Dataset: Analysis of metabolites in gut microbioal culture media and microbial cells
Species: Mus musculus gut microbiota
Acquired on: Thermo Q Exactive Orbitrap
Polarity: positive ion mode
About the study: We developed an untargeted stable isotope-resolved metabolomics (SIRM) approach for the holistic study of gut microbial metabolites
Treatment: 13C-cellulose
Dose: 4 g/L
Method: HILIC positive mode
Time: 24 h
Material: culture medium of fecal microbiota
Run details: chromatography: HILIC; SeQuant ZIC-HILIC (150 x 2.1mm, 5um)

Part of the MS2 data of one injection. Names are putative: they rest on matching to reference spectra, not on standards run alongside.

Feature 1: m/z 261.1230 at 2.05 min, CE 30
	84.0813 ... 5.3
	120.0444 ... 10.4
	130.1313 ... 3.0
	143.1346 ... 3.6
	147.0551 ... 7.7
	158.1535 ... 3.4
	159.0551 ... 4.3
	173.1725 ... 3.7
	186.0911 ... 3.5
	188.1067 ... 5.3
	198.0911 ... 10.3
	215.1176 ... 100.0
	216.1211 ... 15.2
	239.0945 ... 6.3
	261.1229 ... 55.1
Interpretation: Likely formula C14H16N2O3 ([M+H]+, ion C14H17N2O3+). Confidence 0.93.
Structure candidates for C14H16N2O3 [M+H]+, most likely first: 4-methyl-2-[(3-oxoisoindol-1-ylidene)amino]pentanoic acid, CC(C)CC(N=C1NC(=O)c2ccccc21)C(=O)O (10%) | other (90%)
Peak formulas, by exact mass: 84.0813 = C5H10N+ | 120.0444 = C7H6NO+ | 147.0551 = C8H7N2O+ | 159.0551 = C9H7N2O+ | 188.1067 = C12H14NO+ | 198.0911 = C13H12NO+ | 215.1176 = C13H15N2O+ | 261.1229 = C14H17N2O3+ precursor

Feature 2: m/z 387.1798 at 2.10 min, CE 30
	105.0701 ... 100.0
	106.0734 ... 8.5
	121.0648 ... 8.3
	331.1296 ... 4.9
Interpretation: Likely formula C22H26O6 ([M+H]+, ion C22H27O6+). Confidence 0.91.
Structure candidates for C22H26O6 [M+H]+, most likely first: Cc1ccc(C2OC3COC(c4ccc(C)cc4)OC3C(C(O)CO)O2)cc1 (51%) | Cc1ccc(C2OCC(C3OC(c4ccc(C)cc4)OC3C(O)CO)O2)cc1 (5%) | Cc1ccc(C2OCC(C(O)C(O)C3COC(c4ccc(C)cc4)O3)O2)cc1 (4%) | other (40%)
Peak formulas, by exact mass: 105.0701 = C8H9+ | 121.0648 = C8H9O+

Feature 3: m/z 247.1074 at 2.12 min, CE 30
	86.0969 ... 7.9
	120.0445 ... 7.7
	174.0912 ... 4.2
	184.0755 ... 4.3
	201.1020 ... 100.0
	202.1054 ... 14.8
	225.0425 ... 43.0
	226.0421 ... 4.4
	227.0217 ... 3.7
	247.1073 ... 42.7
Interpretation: Likely formula C13H14N2O3 ([M+H]+, ion C13H15N2O3+). Confidence 0.94.
Peak formulas, by exact mass: 120.0445 = C7H6NO+ | 174.0912 = C11H12NO+ | 184.0755 = C12H10NO+ | 201.1020 = C12H13N2O+ | 247.1073 = C13H15N2O3+ precursor

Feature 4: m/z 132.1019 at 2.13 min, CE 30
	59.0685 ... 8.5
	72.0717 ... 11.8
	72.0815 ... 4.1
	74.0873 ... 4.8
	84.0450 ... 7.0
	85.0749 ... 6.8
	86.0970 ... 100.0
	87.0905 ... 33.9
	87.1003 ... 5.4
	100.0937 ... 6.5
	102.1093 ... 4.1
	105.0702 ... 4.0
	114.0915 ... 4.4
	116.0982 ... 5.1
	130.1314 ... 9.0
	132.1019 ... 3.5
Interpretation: Composition C6H14NO2+; not identified further. Likely class: Carboxylic acids and derivatives. Possibly formed in the source. Confidence 1.00.
Peak formulas, by exact mass: 72.0815 = C4H10N+ | 84.0450 = C4H6NO+ | 86.0970 = C5H12N+ | 114.0915 = C6H12NO+ | 132.1019 = C6H14NO2+ precursor

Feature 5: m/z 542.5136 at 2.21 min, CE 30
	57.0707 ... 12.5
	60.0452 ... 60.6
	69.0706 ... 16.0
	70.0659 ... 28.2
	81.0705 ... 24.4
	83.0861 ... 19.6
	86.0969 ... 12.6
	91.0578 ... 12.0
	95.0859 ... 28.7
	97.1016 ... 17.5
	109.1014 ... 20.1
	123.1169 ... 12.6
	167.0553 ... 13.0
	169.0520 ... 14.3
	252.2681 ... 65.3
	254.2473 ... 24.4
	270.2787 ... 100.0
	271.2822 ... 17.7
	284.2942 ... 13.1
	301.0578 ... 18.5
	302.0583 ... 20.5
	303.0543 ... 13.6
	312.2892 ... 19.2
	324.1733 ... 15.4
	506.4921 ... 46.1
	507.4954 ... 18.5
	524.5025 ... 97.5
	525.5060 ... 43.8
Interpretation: Likely formula C33H67NO4 ([M+H]+, ion C33H68NO4+). Likely class: Sphingolipids. Confidence 0.94.
Peak formulas, by exact mass: 57.0707 = C4H9+ | 60.0452 = C2H6NO+ | 69.0706 = C5H9+ | 70.0659 = C4H8N+ | 81.0705 = C6H9+ | 83.0861 = C6H11+ | 86.0969 = C5H12N+ | 95.0859 = C7H11+ | 97.1016 = C7H13+ | 109.1014 = C8H13+ | 123.1169 = C9H15+ | 252.2681 = C17H34N+ | 254.2473 = C16H32NO+ | 270.2787 = C17H36NO+ | 284.2942 = C18H38NO+ | 312.2892 = C19H38NO2+ | 506.4921 = C33H64NO2+ | 524.5025 = C33H66NO3+

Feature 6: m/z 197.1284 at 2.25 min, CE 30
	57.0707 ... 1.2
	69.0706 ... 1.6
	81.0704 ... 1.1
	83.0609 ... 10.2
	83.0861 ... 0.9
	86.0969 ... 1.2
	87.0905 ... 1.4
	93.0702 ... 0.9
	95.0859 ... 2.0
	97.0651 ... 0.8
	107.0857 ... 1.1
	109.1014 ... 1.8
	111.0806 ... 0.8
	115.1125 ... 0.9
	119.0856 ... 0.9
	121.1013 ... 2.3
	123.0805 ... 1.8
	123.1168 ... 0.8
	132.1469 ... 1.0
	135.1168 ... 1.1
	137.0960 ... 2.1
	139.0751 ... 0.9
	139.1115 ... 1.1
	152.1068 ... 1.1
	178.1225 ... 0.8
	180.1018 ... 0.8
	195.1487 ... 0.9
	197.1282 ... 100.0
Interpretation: Ion formula probably C10H17N2O2+. Confidence 0.86.
Peak formulas, by exact mass: 57.0707 = C4H9+ | 69.0706 = C5H9+ | 81.0704 = C6H9+ | 83.0609 = C4H7N2+ | 83.0861 = C6H11+ | 86.0969 = C5H12N+ | 93.0702 = C7H9+ | 95.0859 = C7H11+ | 97.0651 = C6H9O+ | 107.0857 = C8H11+ | 109.1014 = C8H13+ | 111.0806 = C7H11O+ | 115.1125 = C7H15O+ | 119.0856 = C9H11+ | 121.1013 = C9H13+ | 123.0805 = C8H11O+ | 123.1168 = C9H15+ | 137.0960 = C9H13O+ | 139.0751 = C8H11O2+ | 139.1115 = C9H15O+ | 152.1068 = C9H14NO+ | 180.1018 = C10H14NO2+ | 197.1282 = C10H17N2O2+ precursor

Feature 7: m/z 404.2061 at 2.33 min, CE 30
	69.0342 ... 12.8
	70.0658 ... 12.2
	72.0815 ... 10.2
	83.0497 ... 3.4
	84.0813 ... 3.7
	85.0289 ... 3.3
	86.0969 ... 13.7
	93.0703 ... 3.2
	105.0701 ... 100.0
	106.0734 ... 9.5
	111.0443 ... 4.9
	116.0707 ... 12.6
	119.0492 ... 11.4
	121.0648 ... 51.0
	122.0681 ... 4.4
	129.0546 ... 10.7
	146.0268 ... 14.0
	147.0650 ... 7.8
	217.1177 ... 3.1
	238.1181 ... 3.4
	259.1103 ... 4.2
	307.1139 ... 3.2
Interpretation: Likely formula C22H26O6 ([M+NH4]+, ion C22H30NO6+). Confidence 0.93.
Structure candidates for C22H26O6 [M+NH4]+, most likely first: Cc1ccc(C2OC3COC(c4ccc(C)cc4)OC3C(C(O)CO)O2)cc1 (47%) | Cc1ccc(C2OCC(C(O)C(O)C3COC(c4ccc(C)cc4)O3)O2)cc1 (9%) | Cc1ccccc1C1OC2COC(c3ccccc3C)OC2C(C(O)CO)O1 (4%) | Cc1ccc(C2OCC(C3OC(c4ccc(C)cc4)OC3C(O)CO)O2)cc1 (3%) | other (37%)
Peak formulas, by exact mass: 69.0342 = C4H5O+ | 105.0701 = C8H9+ | 111.0443 = C6H7O2+ | 119.0492 = C8H7O+ | 121.0648 = C8H9O+ | 129.0546 = C6H9O3+ | 147.0650 = C6H11O4+

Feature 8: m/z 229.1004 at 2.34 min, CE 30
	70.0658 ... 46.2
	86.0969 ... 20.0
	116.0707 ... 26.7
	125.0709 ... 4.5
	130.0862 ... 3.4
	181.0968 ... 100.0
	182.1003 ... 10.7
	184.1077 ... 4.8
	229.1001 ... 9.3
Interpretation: Likely formula C10H16N2O2S ([M+H]+, ion C10H17N2O2S+). Likely class: Carboxylic acids and derivatives. Confidence 0.96.
Structure candidates for C10H16N2O2S [M+H]+, most likely first: cyclo(methionylpropyl), CSCCC1NC(=O)C2CCCN2C1=O (49%) | other (51%)
Peak formulas, by exact mass: 70.0658 = C4H8N+ | 86.0969 = C5H12N+ | 116.0707 = C5H10NO2+ | 125.0709 = C6H9N2O+ | 181.0968 = C9H13N2O2+ | 229.1001 = C10H17N2O2S+ precursor

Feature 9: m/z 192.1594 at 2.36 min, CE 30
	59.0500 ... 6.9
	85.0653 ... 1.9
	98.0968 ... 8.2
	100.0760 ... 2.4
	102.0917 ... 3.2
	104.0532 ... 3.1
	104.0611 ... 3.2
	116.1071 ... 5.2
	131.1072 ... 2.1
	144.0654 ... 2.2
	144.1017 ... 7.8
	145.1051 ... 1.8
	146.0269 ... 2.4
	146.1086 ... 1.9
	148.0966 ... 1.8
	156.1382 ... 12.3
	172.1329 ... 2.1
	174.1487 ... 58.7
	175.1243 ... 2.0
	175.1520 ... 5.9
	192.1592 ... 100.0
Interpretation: Level 3: C9H21NO3 | [M+H]+ | Triisopropanolamine or isomer | CC(O)CN(CC(C)O)CC(C)O.
Peak formulas, by exact mass: 59.0500 = C3H7O+ | 98.0968 = C6H12N+ | 116.1071 = C6H14NO+ | 156.1382 = C9H18NO+ | 174.1487 = C9H20NO2+ | 192.1592 = C9H22NO3+ precursor

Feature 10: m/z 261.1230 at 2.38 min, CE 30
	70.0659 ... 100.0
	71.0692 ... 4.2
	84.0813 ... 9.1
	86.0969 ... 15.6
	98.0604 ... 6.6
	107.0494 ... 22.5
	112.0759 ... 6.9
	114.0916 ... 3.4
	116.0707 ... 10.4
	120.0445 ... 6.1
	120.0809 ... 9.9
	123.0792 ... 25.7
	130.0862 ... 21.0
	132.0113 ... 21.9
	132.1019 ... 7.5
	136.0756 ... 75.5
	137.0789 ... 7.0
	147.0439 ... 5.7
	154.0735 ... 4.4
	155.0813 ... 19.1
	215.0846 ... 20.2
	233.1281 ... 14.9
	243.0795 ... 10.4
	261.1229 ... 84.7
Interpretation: Level 3: C14H16N2O3 | [M+H]+ | cyclo(tyrosyl-prolyl) or isomer | O=C1C(Cc2ccc(O)cc2)N=C(O)C2CCCN12. Belongs to Organic acids and derivatives / Carboxylic acids and derivatives.
Peak formulas, by exact mass: 70.0659 = C4H8N+ | 98.0604 = C5H8NO+ | 107.0494 = C7H7O+ | 136.0756 = C8H10NO+ | 147.0439 = C9H7O2+ | 155.0813 = C7H11N2O2+ | 233.1281 = C13H17N2O2+ | 261.1229 = C14H17N2O3+ precursor

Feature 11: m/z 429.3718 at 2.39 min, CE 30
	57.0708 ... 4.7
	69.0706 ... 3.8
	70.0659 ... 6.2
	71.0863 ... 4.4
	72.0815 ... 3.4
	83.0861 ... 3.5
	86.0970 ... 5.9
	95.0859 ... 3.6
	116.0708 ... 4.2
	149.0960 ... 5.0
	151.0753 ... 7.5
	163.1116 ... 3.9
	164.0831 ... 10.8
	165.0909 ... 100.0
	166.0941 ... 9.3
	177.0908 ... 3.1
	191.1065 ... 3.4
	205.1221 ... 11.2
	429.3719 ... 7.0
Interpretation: Composition C29H49O2+; not identified further. Likely class: Prenol lipids. Confidence 0.98.
Structure candidates for C29H48O2 [M+H]+, most likely first: Cc1c(C)c2c(c(C)c1O)CCC(C)(C=CCC(C)CCCC(C)CCCC(C)C)O2 (26%) | other (74%)
Peak formulas, by exact mass: 57.0708 = C4H9+ | 71.0863 = C5H11+ | 149.0960 = C10H13O+ | 151.0753 = C9H11O2+ | 164.0831 = C10H12O2+• | 165.0909 = C10H13O2+ | 205.1221 = C13H17O2+ | 429.3719 = C29H49O2+ precursor

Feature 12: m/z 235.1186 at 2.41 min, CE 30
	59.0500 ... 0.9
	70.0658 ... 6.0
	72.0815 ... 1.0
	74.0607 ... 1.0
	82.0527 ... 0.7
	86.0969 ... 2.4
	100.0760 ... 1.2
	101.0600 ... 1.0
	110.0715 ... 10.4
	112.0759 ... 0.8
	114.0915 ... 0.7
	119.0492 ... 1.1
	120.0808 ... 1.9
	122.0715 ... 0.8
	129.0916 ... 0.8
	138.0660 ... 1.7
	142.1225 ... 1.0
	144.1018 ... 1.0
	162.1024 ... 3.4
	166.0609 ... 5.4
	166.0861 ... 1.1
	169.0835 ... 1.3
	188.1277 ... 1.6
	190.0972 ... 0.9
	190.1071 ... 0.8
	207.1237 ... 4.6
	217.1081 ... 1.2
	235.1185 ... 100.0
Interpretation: Formula C11H14N4O2, ion [M+H]+. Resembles Cyclo(his-pro) (O=C1NC(Cc2cnc[nH]2)C(=O)N2CCCC12) but not peak for peak; possibly an isomer. Compound class: Organic acids and derivatives > Carboxylic acids and derivatives.
Peak formulas, by exact mass: 70.0658 = C4H8N+ | 110.0715 = C5H8N3+ | 138.0660 = C6H8N3O+ | 162.1024 = C9H12N3+ | 166.0609 = C7H8N3O2+ | 190.0972 = C10H12N3O+ | 207.1237 = C10H15N4O+ | 217.1081 = C11H13N4O+ | 235.1185 = C11H15N4O2+ precursor

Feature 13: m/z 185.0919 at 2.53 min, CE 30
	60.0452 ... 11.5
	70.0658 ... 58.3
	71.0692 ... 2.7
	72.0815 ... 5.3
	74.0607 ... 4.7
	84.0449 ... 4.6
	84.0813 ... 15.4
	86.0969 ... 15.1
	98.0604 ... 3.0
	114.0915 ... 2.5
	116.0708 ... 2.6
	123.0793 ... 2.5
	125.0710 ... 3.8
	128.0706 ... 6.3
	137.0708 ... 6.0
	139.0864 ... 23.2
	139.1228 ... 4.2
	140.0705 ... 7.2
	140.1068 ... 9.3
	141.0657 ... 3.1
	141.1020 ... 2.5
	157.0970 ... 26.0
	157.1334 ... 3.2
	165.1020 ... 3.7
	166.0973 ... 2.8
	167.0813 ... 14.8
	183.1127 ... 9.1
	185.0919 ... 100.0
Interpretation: Likely formula C8H12N2O3 ([M+H]+, ion C8H13N2O3+). Confidence 0.77.
Structure candidates for C8H12N2O3 [M+H]+, most likely first: O=C1NC(CO)C(=O)N2CCCC12 (32%) | O=C1C(CO)NC(=O)N2CCCC12 (7%) | other (61%)
Peak formulas, by exact mass: 60.0452 = C2H6NO+ | 70.0658 = C4H8N+ | 72.0815 = C4H10N+ | 74.0607 = C3H8NO+ | 84.0449 = C4H6NO+ | 84.0813 = C5H10N+ | 86.0969 = C5H12N+ | 98.0604 = C5H8NO+ | 114.0915 = C6H12NO+ | 116.0708 = C5H10NO2+ | 125.0710 = C6H9N2O+ | 128.0706 = C6H10NO2+ | 137.0708 = C7H9N2O+ | 139.0864 = C7H11N2O+ | 140.0705 = C7H10NO2+ | 141.0657 = C6H9N2O2+ | 141.1020 = C7H13N2O+ | 157.0970 = C7H13N2O2+ | 167.0813 = C8H11N2O2+ | 185.0919 = C8H13N2O3+ precursor

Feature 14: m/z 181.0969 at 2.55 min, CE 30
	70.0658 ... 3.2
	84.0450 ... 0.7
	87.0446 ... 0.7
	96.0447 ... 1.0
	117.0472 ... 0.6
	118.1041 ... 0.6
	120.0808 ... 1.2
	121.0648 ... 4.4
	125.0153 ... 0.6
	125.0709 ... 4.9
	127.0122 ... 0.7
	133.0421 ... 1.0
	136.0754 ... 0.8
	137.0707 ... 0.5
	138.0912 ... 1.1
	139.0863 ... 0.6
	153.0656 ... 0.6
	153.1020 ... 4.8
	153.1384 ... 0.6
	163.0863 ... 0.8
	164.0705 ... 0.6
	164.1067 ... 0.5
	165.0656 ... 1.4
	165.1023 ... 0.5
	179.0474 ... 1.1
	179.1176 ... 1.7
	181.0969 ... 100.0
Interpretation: Composition C9H13N2O2+; not identified further. Confidence 0.99.
Peak formulas, by exact mass: 70.0658 = C4H8N+ | 84.0450 = C4H6NO+ | 87.0446 = C4H7O2+ | 96.0447 = C5H6NO+ | 120.0808 = C8H10N+ | 121.0648 = C8H9O+ | 125.0709 = C6H9N2O+ | 136.0754 = C8H10NO+ | 137.0707 = C7H9N2O+ | 138.0912 = C8H12NO+ | 139.0863 = C7H11N2O+ | 153.0656 = C7H9N2O2+ | 153.1020 = C8H13N2O+ | 163.0863 = C9H11N2O+ | 164.0705 = C9H10NO2+ | 165.0656 = C8H9N2O2+ | 181.0969 = C9H13N2O2+ precursor

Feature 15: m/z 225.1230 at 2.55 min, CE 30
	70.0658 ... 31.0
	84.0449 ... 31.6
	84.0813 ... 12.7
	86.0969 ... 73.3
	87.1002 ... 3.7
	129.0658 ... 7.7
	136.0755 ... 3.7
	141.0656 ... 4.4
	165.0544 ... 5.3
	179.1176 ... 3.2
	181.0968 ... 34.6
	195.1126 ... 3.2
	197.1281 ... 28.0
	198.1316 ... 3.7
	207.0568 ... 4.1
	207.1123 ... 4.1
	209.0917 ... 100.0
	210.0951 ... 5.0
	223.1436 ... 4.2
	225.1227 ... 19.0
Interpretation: Composition C11H17N2O3+; not identified further. Confidence 0.99.
Peak formulas, by exact mass: 70.0658 = C4H8N+ | 84.0449 = C4H6NO+ | 84.0813 = C5H10N+ | 86.0969 = C5H12N+ | 129.0658 = C5H9N2O2+ | 141.0656 = C6H9N2O2+ | 165.0544 = C9H9O3+ | 181.0968 = C9H13N2O2+ | 197.1281 = C10H17N2O2+ | 207.1123 = C11H15N2O2+ | 209.0917 = C10H13N2O3+ | 225.1227 = C11H17N2O3+ precursor

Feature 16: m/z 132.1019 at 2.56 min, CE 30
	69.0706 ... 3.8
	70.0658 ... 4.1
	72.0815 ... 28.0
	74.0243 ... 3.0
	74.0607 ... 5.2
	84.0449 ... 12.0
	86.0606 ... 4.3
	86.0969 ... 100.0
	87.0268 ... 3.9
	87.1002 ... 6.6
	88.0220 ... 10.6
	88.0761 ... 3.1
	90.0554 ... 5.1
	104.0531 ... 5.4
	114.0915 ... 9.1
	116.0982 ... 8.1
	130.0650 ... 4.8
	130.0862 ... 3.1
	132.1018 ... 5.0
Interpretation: Likely formula C6H13NO2 ([M+H]+, ion C6H14NO2+). Likely class: Carboxylic acids and derivatives. Confidence 0.97.
Structure candidates for C6H13NO2 [M+H]+, most likely first: Leucine, CC(C)CC(N)C(=O)O (29%) | Isoleucine, CCC(C)C(N)C(=O)O (10%) | other (61%)
Peak formulas, by exact mass: 70.0658 = C4H8N+ | 72.0815 = C4H10N+ | 74.0607 = C3H8NO+ | 84.0449 = C4H6NO+ | 86.0606 = C4H8NO+ | 86.0969 = C5H12N+ | 90.0554 = C3H8NO2+ | 114.0915 = C6H12NO+ | 132.1018 = C6H14NO2+ precursor

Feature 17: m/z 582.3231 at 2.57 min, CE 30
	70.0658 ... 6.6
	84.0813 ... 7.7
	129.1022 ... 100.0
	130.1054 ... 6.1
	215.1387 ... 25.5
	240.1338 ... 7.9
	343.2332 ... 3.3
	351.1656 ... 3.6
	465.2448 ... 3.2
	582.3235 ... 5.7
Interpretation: Likely formula C26H43N7O8 ([M+H]+, ion C26H44N7O8+). Likely class: Polypeptides. Confidence 0.92.
Structure candidates for C26H43N7O8 [M+H]+, most likely first: CC(C)C(NC(=O)C1CCCN1C(=O)C(CCCCN)NC(=O)C(CCC(N)=O)NC(=O)C1CCC(=O)N1)C(=O)O (in silico) (21%) | other (79%)
Peak formulas, by exact mass: 70.0658 = C4H8N+ | 84.0813 = C5H10N+ | 129.1022 = C6H13N2O+ | 215.1387 = C10H19N2O3+ | 240.1338 = C11H18N3O3+ | 582.3235 = C26H44N7O8+ precursor

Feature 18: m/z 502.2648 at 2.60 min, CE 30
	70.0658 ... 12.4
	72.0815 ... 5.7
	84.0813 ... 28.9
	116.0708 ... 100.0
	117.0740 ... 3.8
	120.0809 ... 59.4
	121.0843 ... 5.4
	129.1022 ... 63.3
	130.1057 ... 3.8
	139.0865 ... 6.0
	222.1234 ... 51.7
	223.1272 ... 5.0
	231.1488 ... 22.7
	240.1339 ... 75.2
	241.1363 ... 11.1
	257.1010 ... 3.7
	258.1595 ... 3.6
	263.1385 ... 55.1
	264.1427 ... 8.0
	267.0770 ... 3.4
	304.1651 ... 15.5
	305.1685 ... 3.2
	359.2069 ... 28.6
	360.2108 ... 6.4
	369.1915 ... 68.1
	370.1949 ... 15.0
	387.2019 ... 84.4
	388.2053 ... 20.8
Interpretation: Likely formula C25H35N5O6 ([M+H]+, ion C25H36N5O6+). Confidence 0.94.
Structure candidates for C25H35N5O6 [M+H]+, most likely first: NCCCCC(NC(=O)C1CCC(=O)N1)C(=O)NC(Cc1ccccc1)C(=O)N1CCCC1C(=O)O (in silico) (20%) | other (80%)
Peak formulas, by exact mass: 70.0658 = C4H8N+ | 72.0815 = C4H10N+ | 84.0813 = C5H10N+ | 116.0708 = C5H10NO2+ | 120.0809 = C8H10N+ | 129.1022 = C6H13N2O+ | 139.0865 = C7H11N2O+ | 222.1234 = C11H16N3O2+ | 231.1488 = C14H19N2O+ | 240.1339 = C11H18N3O3+ | 263.1385 = C14H19N2O3+ | 304.1651 = C16H22N3O3+ | 359.2069 = C19H27N4O3+ | 369.1915 = C20H25N4O3+ | 387.2019 = C20H27N4O4+

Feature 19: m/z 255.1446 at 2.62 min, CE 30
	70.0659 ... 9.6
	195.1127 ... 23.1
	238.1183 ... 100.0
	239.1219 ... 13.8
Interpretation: Likely formula C11H18N4O3 ([M+H]+, ion C11H19N4O3+). Confidence 0.77.
Structure candidates for C11H18N4O3 [M+H]+, most likely first: NC(=O)NCCCC1NC(=O)C2CCCN2C1=O (in silico) (22%) | other (78%)
Peak formulas, by exact mass: 70.0659 = C4H8N+ | 195.1127 = C10H15N2O2+ | 238.1183 = C11H16N3O3+

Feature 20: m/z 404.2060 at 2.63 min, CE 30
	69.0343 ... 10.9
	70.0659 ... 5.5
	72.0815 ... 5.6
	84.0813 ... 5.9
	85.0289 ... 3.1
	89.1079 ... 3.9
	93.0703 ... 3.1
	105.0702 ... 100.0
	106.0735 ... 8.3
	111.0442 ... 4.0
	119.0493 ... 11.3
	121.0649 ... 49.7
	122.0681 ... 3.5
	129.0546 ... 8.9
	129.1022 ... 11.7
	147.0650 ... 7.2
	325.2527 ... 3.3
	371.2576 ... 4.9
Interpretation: Likely formula C22H26O6 ([M+NH4]+, ion C22H30NO6+). Confidence 0.95.
Structure candidates for C22H26O6 [M+NH4]+, most likely first: Cc1ccc(C2OC3COC(c4ccc(C)cc4)OC3C(C(O)CO)O2)cc1 (47%) | Cc1ccc(C2OCC(C(O)C(O)C3COC(c4ccc(C)cc4)O3)O2)cc1 (9%) | Cc1ccccc1C1OC2COC(c3ccccc3C)OC2C(C(O)CO)O1 (4%) | Cc1ccc(C2OCC(C3OC(c4ccc(C)cc4)OC3C(O)CO)O2)cc1 (3%) | other (37%)
Peak formulas, by exact mass: 69.0343 = C4H5O+ | 105.0702 = C8H9+ | 119.0493 = C8H7O+ | 121.0649 = C8H9O+ | 129.0546 = C6H9O3+ | 147.0650 = C6H11O4+
